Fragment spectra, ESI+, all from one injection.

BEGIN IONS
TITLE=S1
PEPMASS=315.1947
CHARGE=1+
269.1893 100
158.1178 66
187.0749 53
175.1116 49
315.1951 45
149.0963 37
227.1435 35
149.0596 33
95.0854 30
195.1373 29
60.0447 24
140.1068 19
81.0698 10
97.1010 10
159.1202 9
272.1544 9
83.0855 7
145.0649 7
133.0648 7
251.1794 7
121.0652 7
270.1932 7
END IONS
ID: Fragments: 269.1893 C19H25O+, 227.1435 C16H19O+, 187.0749 C12H11O2+, 175.1116 C12H15O+, 149.0963 C10H13O+, 149.0596 C9H9O2+. The ion is C20H27O3+. Estimated probability 0.99. Eluted at 282 s.
Ranked candidates for C20H26O3 [M+H]+: CC(C)c1cc2c(cc1O)C13CCCC(C)(COC1=O)C3CC2, p=0.09; CC(C)c1cc2c(cc1O)C1(C)CCCC3(C)C(=O)OC(C2)C31, p=0.05; CC(C)c1ccc2c(c1)C1(O)C(=O)OC13C(C)(C)CCCC23C, p=0.03; other, p=0.83

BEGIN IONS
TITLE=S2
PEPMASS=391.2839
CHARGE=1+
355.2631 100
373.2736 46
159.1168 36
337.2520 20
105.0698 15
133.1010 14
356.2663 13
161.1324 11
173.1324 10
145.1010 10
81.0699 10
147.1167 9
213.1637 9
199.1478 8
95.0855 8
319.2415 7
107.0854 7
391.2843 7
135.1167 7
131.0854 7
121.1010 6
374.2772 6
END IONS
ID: Ion C24H39O4+, likely [M+H]+ of C24H38O4; structure open. Estimated probability 0.81. Eluted at 282 s.
Ranked candidates for C24H38O4 [M+H]+: CC(CCC(=O)O)C1CCC2C3CC(=O)C4CC(O)CCC4(C)C3CCC12C, p=0.09; 3beta,7beta-Dihydroxychol-5-en-24-oic Acid, CC(CCC(=O)O)C1CCC2C3C(O)C=C4CC(O)CCC4(C)C3CCC12C, p=0.05; other, p=0.86

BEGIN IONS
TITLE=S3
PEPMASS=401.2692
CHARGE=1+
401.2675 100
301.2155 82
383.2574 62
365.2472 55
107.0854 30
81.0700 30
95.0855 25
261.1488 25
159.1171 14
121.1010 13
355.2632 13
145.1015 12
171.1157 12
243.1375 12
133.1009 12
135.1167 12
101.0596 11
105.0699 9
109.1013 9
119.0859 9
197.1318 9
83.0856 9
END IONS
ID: Peaks explained: 383.2574 C25H35O3+, 365.2472 C25H33O2+, 301.2155 C20H29O2+, 107.0854 C8H11+. The ion is C25H37O4+. Estimated probability 0.99. Eluted at 284 s.

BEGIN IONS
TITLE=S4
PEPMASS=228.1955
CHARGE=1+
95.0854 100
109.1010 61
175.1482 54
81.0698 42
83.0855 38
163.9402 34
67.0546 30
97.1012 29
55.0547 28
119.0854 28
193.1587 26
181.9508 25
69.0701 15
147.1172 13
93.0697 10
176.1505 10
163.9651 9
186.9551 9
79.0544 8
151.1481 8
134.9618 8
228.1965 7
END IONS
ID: Fragment formulas: 175.1482 C13H19+, 109.1010 C8H13+, 95.0854 C7H11+, 83.0855 C6H11+, 81.0698 C6H9+, 67.0546 C5H7+. The ion is C13H26NO2+. Estimated probability 1.00. Eluted at 286 s.

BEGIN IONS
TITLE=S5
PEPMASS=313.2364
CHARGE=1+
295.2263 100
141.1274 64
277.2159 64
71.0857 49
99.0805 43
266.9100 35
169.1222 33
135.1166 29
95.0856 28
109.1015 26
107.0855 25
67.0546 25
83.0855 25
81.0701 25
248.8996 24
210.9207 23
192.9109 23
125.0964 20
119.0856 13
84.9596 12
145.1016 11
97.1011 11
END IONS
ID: Main product ions: 295.2263 C18H31O3+, 277.2159 C18H29O2+, 141.1274 C9H17O+. Tentative composition C18H33O4+. Estimated probability 0.72. Eluted at 287 s.
Ranked candidates for C18H32O4 [M+H]+: CCCCCC(=O)CCCC(=O)CCCCCCCC(=O)O (in silico), p=0.09; other, p=0.91

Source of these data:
Species: Rattus norvegicus
Instrument: maXis
Preparation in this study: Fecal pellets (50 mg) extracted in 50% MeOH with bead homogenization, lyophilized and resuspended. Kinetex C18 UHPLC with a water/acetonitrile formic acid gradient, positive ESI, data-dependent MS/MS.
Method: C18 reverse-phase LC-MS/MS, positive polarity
Material: feces
Dataset: MJ2.1 Metaboloties - C18-LC-MS/MS - Positive polarity
